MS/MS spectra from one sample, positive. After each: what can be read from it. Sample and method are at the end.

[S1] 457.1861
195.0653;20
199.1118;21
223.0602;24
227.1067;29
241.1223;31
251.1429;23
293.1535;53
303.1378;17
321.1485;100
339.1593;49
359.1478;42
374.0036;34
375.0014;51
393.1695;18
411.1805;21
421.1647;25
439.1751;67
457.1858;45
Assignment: Ion formula C25H29O8+; adduct and structure open. RT = 2286 s

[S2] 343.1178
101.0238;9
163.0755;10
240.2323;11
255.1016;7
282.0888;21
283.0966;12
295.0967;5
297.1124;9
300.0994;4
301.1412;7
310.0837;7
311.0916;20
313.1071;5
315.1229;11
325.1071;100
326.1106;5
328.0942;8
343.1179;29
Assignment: Ion formula C19H19O6+; adduct and structure open. RT = 2309 s

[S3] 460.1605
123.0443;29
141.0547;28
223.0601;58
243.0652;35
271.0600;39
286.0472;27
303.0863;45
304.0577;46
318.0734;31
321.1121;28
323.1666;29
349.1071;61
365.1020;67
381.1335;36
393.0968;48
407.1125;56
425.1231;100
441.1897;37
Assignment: Assigned ions: 425.1231 C23H21O8+, 365.1020 C21H17O6+. C23H26NO9+; most likely C23H22O9 as [M+NH4]+. No structure assigned. RT = 2300 s

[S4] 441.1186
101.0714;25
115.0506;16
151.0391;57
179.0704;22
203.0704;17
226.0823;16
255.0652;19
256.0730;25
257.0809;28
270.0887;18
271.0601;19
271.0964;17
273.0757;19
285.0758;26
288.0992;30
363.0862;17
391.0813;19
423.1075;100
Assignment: Main product ions: 423.1075 C23H19O8+, 285.0758 C16H13O5+, 257.0809 C15H13O4+, 151.0391 C8H7O3+. Ion formula C23H21O9+; adduct and structure open. RT = 2284 s

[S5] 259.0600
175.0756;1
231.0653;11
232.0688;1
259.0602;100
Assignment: Ion formula C14H11O5+; adduct and structure open. May be an in-source fragment. RT = 2311 s

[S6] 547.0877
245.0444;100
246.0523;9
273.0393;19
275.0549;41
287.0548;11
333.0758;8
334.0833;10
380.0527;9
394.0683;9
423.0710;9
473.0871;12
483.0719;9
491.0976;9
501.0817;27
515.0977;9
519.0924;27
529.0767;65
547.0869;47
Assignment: Assigned ions: 529.0767 C28H17O11+, 245.0444 C13H9O5+. Ion formula C28H19O12+; adduct and structure open. RT = 2299 s

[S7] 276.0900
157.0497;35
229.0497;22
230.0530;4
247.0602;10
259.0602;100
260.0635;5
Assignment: No confident match or formula. RT = 2308 s

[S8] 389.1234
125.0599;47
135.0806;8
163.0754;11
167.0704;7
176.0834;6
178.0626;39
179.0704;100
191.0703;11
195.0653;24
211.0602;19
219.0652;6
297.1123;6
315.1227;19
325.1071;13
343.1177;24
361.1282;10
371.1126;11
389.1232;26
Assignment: Ion formula C20H21O8+; adduct and structure open. RT = 2280 s.
Candidates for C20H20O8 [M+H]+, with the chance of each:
  Epoxyquinol B, CC1OC2C3=C(C(=O)C4OC4C3O)C1C1C(C)OC=C3C(O)C4OC4C(=O)C321: 0.32
  other: 0.68

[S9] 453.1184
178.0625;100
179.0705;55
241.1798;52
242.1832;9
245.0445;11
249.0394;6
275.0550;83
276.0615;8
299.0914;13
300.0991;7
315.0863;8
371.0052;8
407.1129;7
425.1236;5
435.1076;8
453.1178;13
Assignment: C24H21O9+; most likely C24H20O9 as [M+H]+. No structure assigned. RT = 2313 s

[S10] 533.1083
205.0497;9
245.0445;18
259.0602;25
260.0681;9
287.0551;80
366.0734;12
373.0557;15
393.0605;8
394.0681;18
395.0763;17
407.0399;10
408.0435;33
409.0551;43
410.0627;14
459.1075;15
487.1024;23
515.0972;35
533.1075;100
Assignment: Peaks explained: 515.0972 C28H19O10+, 487.1024 C27H19O9+, 409.0551 C21H13O9+, 287.0551 C15H11O6+, 259.0602 C14H11O5+, 245.0445 C13H9O5+. Ion formula C28H21O11+; adduct and structure open. RT = 2283 s

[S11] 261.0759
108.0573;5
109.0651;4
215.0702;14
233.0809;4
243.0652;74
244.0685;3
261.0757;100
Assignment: Ion formula C14H13O5+; adduct and structure open. Likely class: Benzodioxins. RT = 2294 s

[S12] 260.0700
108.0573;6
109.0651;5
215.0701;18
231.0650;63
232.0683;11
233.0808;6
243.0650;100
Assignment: Not annotated. RT = 2294 s

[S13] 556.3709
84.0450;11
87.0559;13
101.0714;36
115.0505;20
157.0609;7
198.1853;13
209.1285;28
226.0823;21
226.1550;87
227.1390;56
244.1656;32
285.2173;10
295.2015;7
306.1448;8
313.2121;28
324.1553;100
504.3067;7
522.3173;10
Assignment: C27H50N5O7+; most likely C27H49N5O7 as [M+H]+. No structure assigned. Likely class: Carboxylic acids and derivatives. RT = 2297 s.
Candidates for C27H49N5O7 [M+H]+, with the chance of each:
  CCCCCCCCCC(O)CC(=O)NC(CC(N)=O)C(=O)NC(CCC(N)=O)C(=O)NC(C=O)CC(C)C: 0.46
  CC(C)CC(C=O)NC(=O)C(CCC(N)=O)NC(=O)C(CC(N)=O)NC(=O)CCCCCCCCCCCO: 0.07
  CCCCCCCCCCC(O)C(=O)NC(CC(N)=O)C(=O)NC(CCC(N)=O)C(=O)NC(C=O)CC(C)C: 0.05
  other: 0.42

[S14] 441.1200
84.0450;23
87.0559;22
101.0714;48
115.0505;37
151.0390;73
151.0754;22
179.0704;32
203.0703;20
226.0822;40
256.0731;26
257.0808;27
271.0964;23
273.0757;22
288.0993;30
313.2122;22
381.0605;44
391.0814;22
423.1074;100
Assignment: Peaks explained: 423.1074 C23H19O8+, 381.0605 C20H13O8+, 151.0390 C8H7O3+. Ion formula C23H21O9+; adduct and structure open. RT = 2301 s

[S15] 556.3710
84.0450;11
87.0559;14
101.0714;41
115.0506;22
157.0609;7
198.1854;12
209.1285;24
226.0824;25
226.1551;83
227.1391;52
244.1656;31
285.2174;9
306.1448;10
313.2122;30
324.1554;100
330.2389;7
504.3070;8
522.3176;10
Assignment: Main product ions: 324.1554 C15H22N3O5+, 227.1391 C11H19N2O3+, 226.1551 C11H20N3O2+, 101.0714 C4H9N2O+. C27H50N5O7+; most likely C27H49N5O7 as [M+H]+. No structure assigned. Likely class: Carboxylic acids and derivatives. RT = 2313 s.
Candidates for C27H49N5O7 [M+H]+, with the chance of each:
  CCCCCCCCCC(O)CC(=O)NC(CC(N)=O)C(=O)NC(CCC(N)=O)C(=O)NC(C=O)CC(C)C: 0.46
  CC(C)CC(C=O)NC(=O)C(CCC(N)=O)NC(=O)C(CC(N)=O)NC(=O)CCCCCCCCCCCO: 0.07
  CCCCCCCCCCC(O)C(=O)NC(CC(N)=O)C(=O)NC(CCC(N)=O)C(=O)NC(C=O)CC(C)C: 0.05
  other: 0.42

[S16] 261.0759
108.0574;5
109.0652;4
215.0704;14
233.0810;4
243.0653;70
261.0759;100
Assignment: Ion formula C14H13O5+; adduct and structure open. Likely class: Benzodioxins. RT = 2310 s

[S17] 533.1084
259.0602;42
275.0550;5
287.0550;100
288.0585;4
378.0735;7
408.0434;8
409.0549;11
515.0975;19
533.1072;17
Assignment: C28H21O11+; most likely C28H20O11 as [M+H]+. No structure assigned. RT = 2314 s.
Candidates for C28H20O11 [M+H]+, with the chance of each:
  CC1CC(=O)c2c(cc3c(-c4c(O)cc(O)c5c(O)c6c(=O)cc(CO)oc6cc45)c(O)cc(O)c3c2O)O1: 0.16
  other: 0.84

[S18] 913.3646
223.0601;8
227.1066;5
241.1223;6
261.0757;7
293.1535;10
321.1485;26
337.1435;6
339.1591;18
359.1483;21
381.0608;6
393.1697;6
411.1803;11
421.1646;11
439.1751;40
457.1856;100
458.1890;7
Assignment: Assigned ions: 457.1856 C25H29O8+, 439.1751 C25H27O7+, 421.1646 C25H25O6+, 411.1803 C24H27O6+, 339.1591 C21H23O4+, 321.1485 C21H21O3+. Ion formula C50H57O16+; adduct and structure open. RT = 2288 s

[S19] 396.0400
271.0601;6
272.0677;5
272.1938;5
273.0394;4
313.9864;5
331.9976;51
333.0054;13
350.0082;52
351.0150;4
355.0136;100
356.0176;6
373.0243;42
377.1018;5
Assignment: No confident match or formula. RT = 2307 s

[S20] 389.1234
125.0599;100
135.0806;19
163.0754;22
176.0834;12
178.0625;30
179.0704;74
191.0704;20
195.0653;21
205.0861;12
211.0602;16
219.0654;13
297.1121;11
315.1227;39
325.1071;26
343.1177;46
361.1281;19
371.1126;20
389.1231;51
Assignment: Ion formula C20H21O8+; adduct and structure open. RT = 2296 s.
Candidates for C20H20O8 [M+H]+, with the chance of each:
  Epoxyquinol B, CC1OC2C3=C(C(=O)C4OC4C3O)C1C1C(C)OC=C3C(O)C4OC4C(=O)C321: 0.32
  other: 0.68

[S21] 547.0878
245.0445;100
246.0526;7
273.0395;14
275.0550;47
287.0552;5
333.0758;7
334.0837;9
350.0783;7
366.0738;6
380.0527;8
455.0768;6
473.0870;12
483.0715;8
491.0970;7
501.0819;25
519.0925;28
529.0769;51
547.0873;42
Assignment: Assigned ions: 529.0769 C28H17O11+, 275.0550 C14H11O6+, 245.0445 C13H9O5+. Ion formula C28H19O12+; adduct and structure open. RT = 2283 s

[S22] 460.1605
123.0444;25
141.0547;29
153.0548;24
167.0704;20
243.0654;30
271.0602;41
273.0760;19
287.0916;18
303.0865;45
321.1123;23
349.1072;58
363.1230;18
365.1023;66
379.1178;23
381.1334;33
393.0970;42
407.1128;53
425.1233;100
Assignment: C23H26NO9+; most likely C23H22O9 as [M+NH4]+. No structure assigned. RT = 2316 s

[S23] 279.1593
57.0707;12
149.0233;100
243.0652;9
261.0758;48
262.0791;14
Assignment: C16H23O4+; most likely C16H22O4 as [M+H]+. No structure assigned. Likely class: Benzene and substituted derivatives. RT = 2293 s.
Candidates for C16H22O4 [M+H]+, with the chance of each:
  Dibutyl phthalate, CCCCOC(=O)c1ccccc1C(=O)OCCCC: 0.20
  Diisobutyl phthalate, CC(C)COC(=O)c1ccccc1C(=O)OCC(C)C: 0.12
  Dibutyl terephthalate, CCCCOC(=O)c1ccc(C(=O)OCCCC)cc1: 0.05
  other: 0.63

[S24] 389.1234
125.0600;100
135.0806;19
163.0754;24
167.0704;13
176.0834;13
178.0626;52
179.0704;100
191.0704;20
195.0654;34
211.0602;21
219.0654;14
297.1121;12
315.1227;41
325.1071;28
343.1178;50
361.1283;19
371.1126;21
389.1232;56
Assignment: Assigned ions: 343.1178 C19H19O6+, 179.0704 C10H11O3+, 125.0600 C7H9O2+. Ion formula C20H21O8+; adduct and structure open. RT = 2312 s.
Candidates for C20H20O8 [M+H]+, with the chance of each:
  Epoxyquinol B, CC1OC2C3=C(C(=O)C4OC4C3O)C1C1C(C)OC=C3C(O)C4OC4C(=O)C321: 0.32
  other: 0.68

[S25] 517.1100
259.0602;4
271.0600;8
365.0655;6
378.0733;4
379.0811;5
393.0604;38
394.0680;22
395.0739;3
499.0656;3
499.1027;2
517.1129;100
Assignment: Fragments: 393.0604 C21H13O8+, 379.0811 C21H15O7+, 365.0655 C20H13O7+, 271.0600 C15H11O5+. C28H21O10+; most likely C28H20O10 as [M+H]+. No structure assigned. RT = 2287 s

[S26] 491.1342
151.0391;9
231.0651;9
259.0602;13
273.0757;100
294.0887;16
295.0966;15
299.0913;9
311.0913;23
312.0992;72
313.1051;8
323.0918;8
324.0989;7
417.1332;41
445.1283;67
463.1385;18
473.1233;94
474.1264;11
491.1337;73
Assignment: Ion formula C27H23O9+; adduct and structure open. RT = 2309 s

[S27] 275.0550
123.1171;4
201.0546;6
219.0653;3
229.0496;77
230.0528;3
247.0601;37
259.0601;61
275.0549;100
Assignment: Ion formula C14H11O6+; adduct and structure open. RT = 2315 s

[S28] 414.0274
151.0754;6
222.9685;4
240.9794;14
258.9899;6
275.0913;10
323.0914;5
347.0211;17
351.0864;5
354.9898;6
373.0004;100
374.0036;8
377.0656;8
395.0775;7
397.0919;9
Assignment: Unknown. RT = 2292 s

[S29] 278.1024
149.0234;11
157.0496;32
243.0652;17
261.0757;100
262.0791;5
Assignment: Fragment formulas: 261.0757 C14H13O5+, 243.0652 C14H11O4+, 157.0496 C7H9O4+, 149.0234 C8H5O3+. Ion formula C14H16NO5+; adduct and structure open. RT = 2306 s

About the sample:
Sample origin: Aspergillus nidulans
Mass spectrometer: Q Exactive
Preparation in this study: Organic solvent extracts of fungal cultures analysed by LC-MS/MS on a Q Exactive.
Extract: organic solvent extract
Genotype: rpdA knockdown
Strain: FGSC A4
Dataset: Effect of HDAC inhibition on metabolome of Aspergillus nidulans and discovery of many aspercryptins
